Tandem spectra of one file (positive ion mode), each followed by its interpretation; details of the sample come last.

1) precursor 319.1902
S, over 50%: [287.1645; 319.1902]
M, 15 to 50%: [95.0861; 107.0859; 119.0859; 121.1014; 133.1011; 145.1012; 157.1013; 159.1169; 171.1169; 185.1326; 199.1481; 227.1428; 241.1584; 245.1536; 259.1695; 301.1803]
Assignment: The ion is C19H27O4+. Estimated probability 1.00. Observed at 10.1 min.
Peak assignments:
95.0861 C7H11+
107.0859 C8H11+
119.0859 C9H11+
121.1014 C9H13+
133.1011 C10H13+
145.1012 C11H13+
157.1013 C12H13+
159.1169 C12H15+
171.1169 C13H15+
185.1326 C14H17+
199.1481 C15H19+
227.1428 C16H19O+ (loss of C3H8O3)
241.1584 C17H21O+ (loss of C2H6O3)
245.1536 C16H21O2+ (loss of C3H6O2)
259.1695 C17H23O2+ (loss of C2H4O2)
287.1645 C18H23O3+ (loss of CH4O)
301.1803 C19H25O3+ (loss of H2O)
319.1902 C19H27O4+ precursor

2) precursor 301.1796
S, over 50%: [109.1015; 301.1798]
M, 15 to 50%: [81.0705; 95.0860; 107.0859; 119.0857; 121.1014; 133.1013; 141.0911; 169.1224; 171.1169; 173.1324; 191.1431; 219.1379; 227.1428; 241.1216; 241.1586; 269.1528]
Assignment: The ion is C19H25O3+. Estimated probability 0.99. Possibly an in-source product of scan 1. Observed at 10.2 min.
Peak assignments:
81.0705 C6H9+
95.0860 C7H11+
107.0859 C8H11+
109.1015 C8H13+
119.0857 C9H11+
121.1014 C9H13+
133.1013 C10H13+
141.0911 C8H13O2+
169.1224 C10H17O2+
171.1169 C13H15+
173.1324 C13H17+
191.1431 C13H19O+
219.1379 C14H19O2+ (loss of C5H6O)
227.1428 C16H19O+ (loss of C3H6O2)
241.1586 C17H21O+ (loss of C2H4O2)
301.1798 C19H25O3+ precursor

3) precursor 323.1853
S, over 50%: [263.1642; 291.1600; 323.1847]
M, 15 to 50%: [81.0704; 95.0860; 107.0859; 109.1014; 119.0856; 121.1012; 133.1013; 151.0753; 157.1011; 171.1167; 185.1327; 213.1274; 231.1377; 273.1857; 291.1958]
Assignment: Ion C18H27O5+, likely [M+H]+ of C18H26O5; structure open. Estimated probability 0.90. Observed at 10.2 min.
Peak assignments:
81.0704 C6H9+
95.0860 C7H11+
107.0859 C8H11+
109.1014 C8H13+
119.0856 C9H11+
121.1012 C9H13+
133.1013 C10H13+
151.0753 C9H11O2+
157.1011 C12H13+
171.1167 C13H15+
185.1327 C14H17+
213.1274 C15H17O+
231.1377 C15H19O2+ (loss of C3H8O3)
263.1642 C16H23O3+ (loss of C2H4O2)
291.1600 C17H23O4+ (loss of CH4O)
323.1847 C18H27O5+ precursor

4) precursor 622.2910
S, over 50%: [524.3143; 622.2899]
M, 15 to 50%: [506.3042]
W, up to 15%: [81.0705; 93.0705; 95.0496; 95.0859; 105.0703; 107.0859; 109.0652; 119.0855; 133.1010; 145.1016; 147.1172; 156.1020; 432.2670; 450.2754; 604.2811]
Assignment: No confident match or formula. Observed at 10.2 min.

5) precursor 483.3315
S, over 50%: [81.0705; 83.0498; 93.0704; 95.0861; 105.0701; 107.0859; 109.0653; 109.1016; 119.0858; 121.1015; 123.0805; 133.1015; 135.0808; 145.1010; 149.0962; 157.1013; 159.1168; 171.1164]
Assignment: The ion is C27H47O7+. Estimated probability 1.00. Observed at 10.2 min.
Peak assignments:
81.0705 C6H9+
83.0498 C5H7O+
93.0704 C7H9+
95.0861 C7H11+
105.0701 C8H9+
107.0859 C8H11+
109.0653 C7H9O+
109.1016 C8H13+
119.0858 C9H11+
121.1015 C9H13+
123.0805 C8H11O+
133.1015 C10H13+
135.0808 C9H11O+
145.1010 C11H13+
149.0962 C10H13O+
157.1013 C12H13+
159.1168 C12H15+
171.1164 C13H15+

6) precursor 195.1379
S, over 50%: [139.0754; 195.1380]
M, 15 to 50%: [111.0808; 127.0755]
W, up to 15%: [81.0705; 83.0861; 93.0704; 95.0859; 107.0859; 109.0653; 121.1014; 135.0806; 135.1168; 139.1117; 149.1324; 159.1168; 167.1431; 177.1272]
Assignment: The ion is C12H19O2+. Estimated probability 1.00. Observed at 10.2 min.
Peak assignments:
81.0705 C6H9+
83.0861 C6H11+
93.0704 C7H9+
95.0859 C7H11+
107.0859 C8H11+ (loss of C4H8O2)
109.0653 C7H9O+ (loss of C5H10O)
111.0808 C7H11O+ (loss of C5H8O)
121.1014 C9H13+ (loss of C3H6O2)
127.0755 C7H11O2+ (loss of C5H8)
135.0806 C9H11O+ (loss of C3H8O)
135.1168 C10H15+ (loss of C2H4O2)
139.0754 C8H11O2+ (loss of C4H8)
139.1117 C9H15O+ (loss of C3H4O)
149.1324 C11H17+ (loss of CH2O2)
159.1168 C12H15+ (loss of 2 H2O)
167.1431 C11H19O+ (loss of CO)
177.1272 C12H17O+ (loss of H2O)
195.1380 C12H19O2+ precursor

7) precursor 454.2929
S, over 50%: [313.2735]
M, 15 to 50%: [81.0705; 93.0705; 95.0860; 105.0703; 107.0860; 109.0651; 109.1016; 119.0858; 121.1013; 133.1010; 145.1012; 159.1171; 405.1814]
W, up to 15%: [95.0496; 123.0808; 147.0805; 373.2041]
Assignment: Lipid: LPE 16:0 (C21H44NO7P, [M+H]+). Observed at 10.2 min.
Peak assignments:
81.0705 C6H9+
93.0705 C7H9+
95.0496 C6H7O+
95.0860 C7H11+
105.0703 C8H9+
107.0860 C8H11+
109.0651 C7H9O+
109.1016 C8H13+
119.0858 C9H11+
121.1013 C9H13+
123.0808 C8H11O+
133.1010 C10H13+
145.1012 C11H13+
147.0805 C10H11O+
159.1171 C12H15+

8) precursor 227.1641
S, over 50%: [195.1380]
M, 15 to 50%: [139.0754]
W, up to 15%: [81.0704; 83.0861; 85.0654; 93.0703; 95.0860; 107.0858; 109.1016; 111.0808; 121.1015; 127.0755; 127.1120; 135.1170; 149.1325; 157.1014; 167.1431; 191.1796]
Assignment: Ion C13H23O3+, likely [M+H]+ of C13H22O3; structure open. Estimated probability 0.95. Observed at 10.2 min.
Ranked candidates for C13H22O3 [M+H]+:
39% Methyl dihydrojasmonate, CCCCCC1C(=O)CCC1CC(=O)OC
5% methyl 2-hexyl-3-oxocyclopentane-1-carboxylate, CCCCCCC1C(=O)CCC1C(=O)OC
56% something else
Peak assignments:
81.0704 C6H9+
85.0654 C5H9O+
93.0703 C7H9+
95.0860 C7H11+
107.0858 C8H11+
109.1016 C8H13+
111.0808 C7H11O+
121.1015 C9H13+
127.0755 C7H11O2+
135.1170 C10H15+ (loss of C3H8O3)
139.0754 C8H11O2+ (loss of C5H12O)
149.1325 C11H17+ (loss of C2H6O3)
167.1431 C11H19O+ (loss of C2H4O2)
195.1380 C12H19O2+ (loss of CH4O)

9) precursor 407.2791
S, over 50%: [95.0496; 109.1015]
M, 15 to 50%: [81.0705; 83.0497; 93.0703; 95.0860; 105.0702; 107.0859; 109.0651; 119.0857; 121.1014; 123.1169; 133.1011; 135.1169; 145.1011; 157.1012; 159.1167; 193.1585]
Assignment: Ion C24H39O5+, likely [M+H]+ of C24H38O5; structure open. Estimated probability 0.84. Observed at 10.2 min.
Peak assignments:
81.0705 C6H9+
83.0497 C5H7O+
93.0703 C7H9+
95.0496 C6H7O+
95.0860 C7H11+
105.0702 C8H9+
107.0859 C8H11+
109.0651 C7H9O+
109.1015 C8H13+
119.0857 C9H11+
121.1014 C9H13+
123.1169 C9H15+
133.1011 C10H13+
135.1169 C10H15+
145.1011 C11H13+
157.1012 C12H13+
159.1167 C12H15+
193.1585 C13H21O+

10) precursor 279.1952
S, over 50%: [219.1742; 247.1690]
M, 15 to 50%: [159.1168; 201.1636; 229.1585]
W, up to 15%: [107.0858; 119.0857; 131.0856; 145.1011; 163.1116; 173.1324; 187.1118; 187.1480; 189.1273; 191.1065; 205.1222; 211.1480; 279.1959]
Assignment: The ion is C17H27O3+. Estimated probability 1.00. Observed at 10.2 min.
Peak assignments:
107.0858 C8H11+
131.0856 C10H11+
145.1011 C11H13+
159.1168 C12H15+
173.1324 C13H17+
187.1480 C14H19+ (loss of C3H8O3)
189.1273 C13H17O+ (loss of C4H10O2)
191.1065 C12H15O2+ (loss of C5H12O)
201.1636 C15H21+ (loss of C2H6O3)
211.1480 C16H19+ (loss of CH8O3)
219.1742 C15H23O+ (loss of C2H4O2)
229.1585 C16H21O+ (loss of CH6O2)
247.1690 C16H23O2+ (loss of CH4O)
279.1959 C17H27O3+ precursor

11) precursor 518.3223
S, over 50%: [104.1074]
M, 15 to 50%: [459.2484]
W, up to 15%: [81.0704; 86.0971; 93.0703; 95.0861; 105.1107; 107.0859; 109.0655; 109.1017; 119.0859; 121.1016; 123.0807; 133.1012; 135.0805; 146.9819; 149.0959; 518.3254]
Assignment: Ion C24H50NNaO7P+, likely [M+Na]+ of C24H50NO7P; structure open. Estimated probability 0.98. Observed at 10.3 min.
Peak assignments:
81.0704 C6H9+
86.0971 C5H12N+
93.0703 C7H9+
95.0861 C7H11+
104.1074 C5H14NO+
107.0859 C8H11+
109.0655 C7H9O+
109.1017 C8H13+
119.0859 C9H11+
121.1016 C9H13+
123.0807 C8H11O+
133.1012 C10H13+
135.0805 C9H11O+
146.9819 C2H5NaO4P+
149.0959 C10H13O+
459.2484 C21H41NaO7P+ (loss of C3H9N)
518.3254 C24H50NNaO7P+ precursor

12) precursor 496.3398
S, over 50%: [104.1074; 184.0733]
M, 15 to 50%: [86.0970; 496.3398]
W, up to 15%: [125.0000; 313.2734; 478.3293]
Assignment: [M+H]+ of LPC 16:0, C24H50NO7P (rule-based lipid annotation). Observed at 10.3 min.
Peak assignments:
86.0970 C5H12N+
104.1074 C5H14NO+
125.0000 C2H6O4P+
184.0733 C5H15NO4P+
478.3293 C24H49NO6P+ (loss of H2O)
496.3398 C24H51NO7P+ precursor

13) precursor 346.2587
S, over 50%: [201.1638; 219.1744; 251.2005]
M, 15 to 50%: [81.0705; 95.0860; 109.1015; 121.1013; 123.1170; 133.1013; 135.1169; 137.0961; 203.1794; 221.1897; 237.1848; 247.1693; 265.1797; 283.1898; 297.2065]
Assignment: Ion C18H36NO5+, likely [M+NH4]+ of C18H32O5; structure open. Estimated probability 0.99. Observed at 10.3 min.
Peak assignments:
81.0705 C6H9+
95.0860 C7H11+
109.1015 C8H13+
121.1013 C9H13+
123.1170 C9H15+
133.1013 C10H13+
135.1169 C10H15+
137.0961 C9H13O+
201.1638 C15H21+
203.1794 C15H23+
219.1744 C15H23O+
221.1897 C15H25O+
237.1848 C15H25O2+
247.1693 C16H23O2+ (loss of C2H13NO3)
251.2005 C16H27O2+ (loss of C2H9NO3)
265.1797 C16H25O3+ (loss of C2H11NO2)
297.2065 C17H29O4+ (loss of CH7NO)

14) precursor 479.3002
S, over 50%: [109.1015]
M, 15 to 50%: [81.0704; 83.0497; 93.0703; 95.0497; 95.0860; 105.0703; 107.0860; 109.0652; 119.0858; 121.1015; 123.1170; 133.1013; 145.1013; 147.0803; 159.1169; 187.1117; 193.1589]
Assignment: The ion is C27H43O7+. Estimated probability 1.00. Observed at 10.3 min.
Peak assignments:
81.0704 C6H9+
83.0497 C5H7O+
93.0703 C7H9+
95.0497 C6H7O+
95.0860 C7H11+
105.0703 C8H9+
107.0860 C8H11+
109.0652 C7H9O+
109.1015 C8H13+
119.0858 C9H11+
121.1015 C9H13+
123.1170 C9H15+
133.1013 C10H13+
145.1013 C11H13+
147.0803 C10H11O+
159.1169 C12H15+
187.1117 C13H15O+
193.1589 C13H21O+

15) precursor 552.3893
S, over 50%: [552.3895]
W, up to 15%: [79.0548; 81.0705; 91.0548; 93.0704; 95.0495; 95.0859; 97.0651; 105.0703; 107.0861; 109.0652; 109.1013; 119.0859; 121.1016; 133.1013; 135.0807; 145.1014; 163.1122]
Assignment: Level 3: related to the [M+NH4]+ ion of alisol A 24-acetate, CC(=O)OC(C(O)CC(C)C1=C2CC(O)C3C4(C)CCC(=O)C(C)(C)C4CCC3(C)C2(C)CC1)C(C)(C)O, with +O -CH2 (+1.9793 Da). Formula C31H50O7, [M+NH4]+. The scaffold is a hypothesis. Observed at 10.3 min.
Peak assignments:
79.0548 C6H7+
81.0705 C6H9+
91.0548 C7H7+
93.0704 C7H9+
95.0495 C6H7O+
95.0859 C7H11+
97.0651 C6H9O+
105.0703 C8H9+
107.0861 C8H11+
109.0652 C7H9O+
109.1013 C8H13+
119.0859 C9H11+
121.1016 C9H13+
133.1013 C10H13+
135.0807 C9H11O+
145.1014 C11H13+
163.1122 C11H15O+
552.3895 C31H54NO7+ precursor

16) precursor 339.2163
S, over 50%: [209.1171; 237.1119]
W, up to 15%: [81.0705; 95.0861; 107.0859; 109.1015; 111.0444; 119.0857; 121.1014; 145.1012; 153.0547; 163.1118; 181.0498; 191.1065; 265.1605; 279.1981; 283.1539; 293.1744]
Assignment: Ion C19H31O5+, likely [M+H]+ of C19H30O5; structure open. Estimated probability 0.92. Observed at 10.3 min.
Peak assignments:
81.0705 C6H9+
95.0861 C7H11+
107.0859 C8H11+
109.1015 C8H13+
111.0444 C6H7O2+
119.0857 C9H11+
121.1014 C9H13+
145.1012 C11H13+
153.0547 C8H9O3+
163.1118 C11H15O+
181.0498 C9H9O4+
191.1065 C12H15O2+
209.1171 C12H17O3+
237.1119 C13H17O4+
283.1539 C15H23O5+ (loss of C4H8)

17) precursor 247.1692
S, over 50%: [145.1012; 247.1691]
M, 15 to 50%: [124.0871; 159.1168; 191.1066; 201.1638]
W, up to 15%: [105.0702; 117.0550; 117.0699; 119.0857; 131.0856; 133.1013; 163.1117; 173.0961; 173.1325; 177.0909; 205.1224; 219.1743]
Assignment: The ion is C16H23O2+. Estimated probability 1.00. Observed at 10.3 min.
Peak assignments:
105.0702 C8H9+
117.0699 C9H9+
119.0857 C9H11+
131.0856 C10H11+
133.1013 C10H13+
145.1012 C11H13+
159.1168 C12H15+ (loss of C4H8O2)
163.1117 C11H15O+ (loss of C5H8O)
173.0961 C12H13O+ (loss of C4H10O)
173.1325 C13H17+ (loss of C3H6O2)
177.0909 C11H13O2+ (loss of C5H10)
191.1066 C12H15O2+ (loss of C4H8)
201.1638 C15H21+ (loss of CH2O2)
205.1224 C13H17O2+ (loss of C3H6)
219.1743 C15H23O+ (loss of CO)
247.1691 C16H23O2+ precursor

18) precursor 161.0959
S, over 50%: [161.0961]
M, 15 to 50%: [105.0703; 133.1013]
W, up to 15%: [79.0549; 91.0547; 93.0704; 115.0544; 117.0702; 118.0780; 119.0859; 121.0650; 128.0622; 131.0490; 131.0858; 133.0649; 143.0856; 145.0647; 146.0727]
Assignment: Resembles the [M+H]+ spectrum of 4-Phenyl-3-buten-2-one (CC(=O)C=Cc1ccccc1, m/z 147.0804); the precursor differs by +CH2. Likely C11H12O, observed as [M+H]+. Probably one more CH2 (methylated form or homolog); the site is not known. The scaffold is a hypothesis. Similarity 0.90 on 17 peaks. Observed at 10.3 min.
Peak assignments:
79.0549 C6H7+ (loss of C5H6O)
91.0547 C7H7+ (loss of C4H6O)
93.0704 C7H9+ (loss of C4H4O)
105.0703 C8H9+ (loss of C3H4O)
115.0544 C9H7+ (loss of C2H6O)
117.0702 C9H9+ (loss of C2H4O)
119.0859 C9H11+ (loss of C2H2O)
121.0650 C8H9O+ (loss of C3H4)
131.0490 C9H7O+ (loss of C2H6)
131.0858 C10H11+ (loss of CH2O)
133.1013 C10H13+ (loss of CO)
143.0856 C11H11+ (loss of H2O)
145.0647 C10H9O+ (loss of CH4)
146.0727 C10H10O+•
161.0961 C11H13O+ precursor

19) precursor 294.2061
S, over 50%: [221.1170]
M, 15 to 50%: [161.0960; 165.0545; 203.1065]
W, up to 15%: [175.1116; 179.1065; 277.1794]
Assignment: The ion is C17H28NO3+. Estimated probability 1.00. Observed at 10.3 min.
Peak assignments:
161.0960 C11H13O+
165.0545 C9H9O3+
175.1116 C12H15O+
179.1065 C11H15O2+
221.1170 C13H17O3+ (loss of C4H11N)

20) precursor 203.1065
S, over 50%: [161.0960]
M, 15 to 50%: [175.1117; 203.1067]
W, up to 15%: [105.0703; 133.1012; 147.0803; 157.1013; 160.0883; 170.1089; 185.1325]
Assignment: The ion is C13H15O2+. Estimated probability 1.00. Observed at 10.3 min.
Peak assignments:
105.0703 C8H9+ (loss of C5H6O2)
133.1012 C10H13+ (loss of C3H2O2)
161.0960 C11H13O+ (loss of C2H2O)
175.1117 C12H15O+ (loss of CO)
203.1067 C13H15O2+ precursor

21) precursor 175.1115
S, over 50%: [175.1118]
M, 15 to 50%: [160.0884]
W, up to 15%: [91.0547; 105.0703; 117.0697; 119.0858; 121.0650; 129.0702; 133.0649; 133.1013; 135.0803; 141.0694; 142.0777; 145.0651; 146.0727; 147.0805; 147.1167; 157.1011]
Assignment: The ion is C12H15O+. Estimated probability 1.00. Observed at 10.3 min.
Peak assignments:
91.0547 C7H7+ (loss of C5H8O)
105.0703 C8H9+ (loss of C4H6O)
117.0697 C9H9+ (loss of C3H6O)
119.0858 C9H11+ (loss of C3H4O)
121.0650 C8H9O+ (loss of C4H6)
129.0702 C10H9+ (loss of C2H6O)
133.0649 C9H9O+ (loss of C3H6)
133.1013 C10H13+ (loss of C2H2O)
135.0803 C9H11O+ (loss of C3H4)
141.0694 C11H9+ (loss of CH6O)
142.0777 C11H10+•
145.0651 C10H9O+ (loss of C2H6)
146.0727 C10H10O+•
147.0805 C10H11O+ (loss of C2H4)
147.1167 C11H15+ (loss of CO)
157.1011 C12H13+ (loss of H2O)
160.0884 C11H12O+•
175.1118 C12H15O+ precursor

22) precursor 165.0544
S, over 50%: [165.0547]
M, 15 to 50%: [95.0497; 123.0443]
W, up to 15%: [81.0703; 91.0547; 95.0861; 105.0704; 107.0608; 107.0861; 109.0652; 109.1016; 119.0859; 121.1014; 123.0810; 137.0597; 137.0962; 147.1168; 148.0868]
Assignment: The ion is C9H9O3+. Estimated probability 1.00. Observed at 10.4 min.
Peak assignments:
81.0703 C6H9+ (loss of C3O3)
91.0547 C7H7+ (loss of C2H2O3)
95.0497 C6H7O+ (loss of C3H2O2)
109.0652 C7H9O+ (loss of C2O2)
123.0443 C7H7O2+ (loss of C2H2O)
137.0597 C8H9O2+ (loss of CO)
165.0547 C9H9O3+ precursor

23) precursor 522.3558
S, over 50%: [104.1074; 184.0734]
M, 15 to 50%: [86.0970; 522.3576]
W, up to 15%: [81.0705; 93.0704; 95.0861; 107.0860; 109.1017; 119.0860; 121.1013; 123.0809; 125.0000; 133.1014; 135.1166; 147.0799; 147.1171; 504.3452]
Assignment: Level 3: LPC 18:1 | C26H52NO7P | [M+H]+. Observed at 10.4 min.
Peak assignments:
81.0705 C6H9+
86.0970 C5H12N+
93.0704 C7H9+
95.0861 C7H11+
104.1074 C5H14NO+
107.0860 C8H11+
109.1017 C8H13+
119.0860 C9H11+
121.1013 C9H13+
125.0000 C2H6O4P+
133.1014 C10H13+
184.0734 C5H15NO4P+
504.3452 C26H51NO6P+ (loss of H2O)
522.3576 C26H53NO7P+ precursor

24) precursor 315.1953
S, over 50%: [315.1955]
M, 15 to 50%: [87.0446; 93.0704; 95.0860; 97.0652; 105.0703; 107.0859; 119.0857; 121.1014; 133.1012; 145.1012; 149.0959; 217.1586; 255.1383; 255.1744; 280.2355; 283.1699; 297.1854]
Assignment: The ion is C20H27O3+. Estimated probability 1.00. Observed at 10.4 min.
Peak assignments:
87.0446 C4H7O2+
93.0704 C7H9+
95.0860 C7H11+
97.0652 C6H9O+
105.0703 C8H9+
107.0859 C8H11+
119.0857 C9H11+
121.1014 C9H13+
133.1012 C10H13+
145.1012 C11H13+
149.0959 C10H13O+
217.1586 C15H21O+ (loss of C5H6O2)
255.1383 C17H19O2+ (loss of C3H8O)
255.1744 C18H23O+ (loss of C2H4O2)
283.1699 C19H23O2+ (loss of CH4O)
297.1854 C20H25O2+ (loss of H2O)
315.1955 C20H27O3+ precursor

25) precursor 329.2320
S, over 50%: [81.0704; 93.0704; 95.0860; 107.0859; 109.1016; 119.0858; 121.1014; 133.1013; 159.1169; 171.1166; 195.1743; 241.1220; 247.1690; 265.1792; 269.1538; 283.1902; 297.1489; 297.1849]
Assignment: The ion is C18H33O5+. Another ion of the same compound would help confirm this. Estimated probability 0.92. Observed at 10.4 min.
Peak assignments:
81.0704 C6H9+
93.0704 C7H9+
95.0860 C7H11+
107.0859 C8H11+
109.1016 C8H13+
119.0858 C9H11+
121.1014 C9H13+
133.1013 C10H13+
159.1169 C12H15+
171.1166 C13H15+
195.1743 C13H23O+
247.1690 C16H23O2+ (loss of C2H10O3)
283.1902 C16H27O4+ (loss of C2H6O)

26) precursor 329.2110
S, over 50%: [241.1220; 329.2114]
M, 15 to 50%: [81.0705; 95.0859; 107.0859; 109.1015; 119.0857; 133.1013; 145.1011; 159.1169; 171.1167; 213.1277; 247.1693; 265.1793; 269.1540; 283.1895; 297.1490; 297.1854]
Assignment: The ion is C21H29O3+. Estimated probability 1.00. Observed at 10.4 min.
Peak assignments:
81.0705 C6H9+
95.0859 C7H11+
107.0859 C8H11+
109.1015 C8H13+
119.0857 C9H11+
133.1013 C10H13+
145.1011 C11H13+
159.1169 C12H15+
171.1167 C13H15+
213.1277 C15H17O+
241.1220 C16H17O2+ (loss of C5H12O)
247.1693 C16H23O2+ (loss of C5H6O)
269.1540 C18H21O2+ (loss of C3H8O)
297.1854 C20H25O2+ (loss of CH4O)
329.2114 C21H29O3+ precursor

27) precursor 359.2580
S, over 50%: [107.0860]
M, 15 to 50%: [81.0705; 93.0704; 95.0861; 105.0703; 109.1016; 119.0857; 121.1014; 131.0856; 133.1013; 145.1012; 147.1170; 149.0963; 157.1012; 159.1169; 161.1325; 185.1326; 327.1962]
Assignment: Ion C23H35O3+, likely [M+H]+ of C23H34O3; structure open. Estimated probability 0.85. Observed at 10.4 min.
Peak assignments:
81.0705 C6H9+
93.0704 C7H9+
95.0861 C7H11+
105.0703 C8H9+
107.0860 C8H11+
109.1016 C8H13+
119.0857 C9H11+
121.1014 C9H13+
131.0856 C10H11+
133.1013 C10H13+
145.1012 C11H13+
147.1170 C11H15+
149.0963 C10H13O+
157.1012 C12H13+
159.1169 C12H15+
161.1325 C12H17+
185.1326 C14H17+

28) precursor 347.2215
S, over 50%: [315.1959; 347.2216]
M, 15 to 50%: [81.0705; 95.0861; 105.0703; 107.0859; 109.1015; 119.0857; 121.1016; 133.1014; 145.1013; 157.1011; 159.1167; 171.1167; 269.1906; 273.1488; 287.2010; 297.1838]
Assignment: The ion is C21H31O4+. Estimated probability 1.00. Observed at 10.4 min.
Peak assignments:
81.0705 C6H9+
95.0861 C7H11+
105.0703 C8H9+
107.0859 C8H11+
109.1015 C8H13+
119.0857 C9H11+
121.1016 C9H13+
133.1014 C10H13+
145.1013 C11H13+
157.1011 C12H13+
159.1167 C12H15+
171.1167 C13H15+
269.1906 C19H25O+ (loss of C2H6O3)
273.1488 C17H21O3+ (loss of C4H10O)
287.2010 C19H27O2+ (loss of C2H4O2)
315.1959 C20H27O3+ (loss of CH4O)
347.2216 C21H31O4+ precursor

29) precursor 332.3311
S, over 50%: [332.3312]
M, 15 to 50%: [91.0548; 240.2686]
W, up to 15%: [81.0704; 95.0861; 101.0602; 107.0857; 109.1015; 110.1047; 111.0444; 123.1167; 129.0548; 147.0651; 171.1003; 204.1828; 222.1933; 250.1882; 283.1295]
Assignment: Benzyl-dimethyl-tetradecylammonium, CCCCCCCCCCCCCC[N+](C)(C)Cc1ccccc1 or a close isomer (C23H42N, [M]+). Estimated probability 0.92. Observed at 10.4 min.
Ranked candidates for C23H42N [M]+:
92% Benzyl-dimethyl-tetradecylammonium, CCCCCCCCCCCCCC[N+](C)(C)Cc1ccccc1
8% something else
Peak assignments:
91.0548 C7H7+
95.0861 C7H11+
109.1015 C8H13+
240.2686 C16H34N+ (loss of C7H8)
332.3312 C23H42N+ precursor

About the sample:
Source given for the study: environmental samples
Acquired on: Q Exactive
Preparation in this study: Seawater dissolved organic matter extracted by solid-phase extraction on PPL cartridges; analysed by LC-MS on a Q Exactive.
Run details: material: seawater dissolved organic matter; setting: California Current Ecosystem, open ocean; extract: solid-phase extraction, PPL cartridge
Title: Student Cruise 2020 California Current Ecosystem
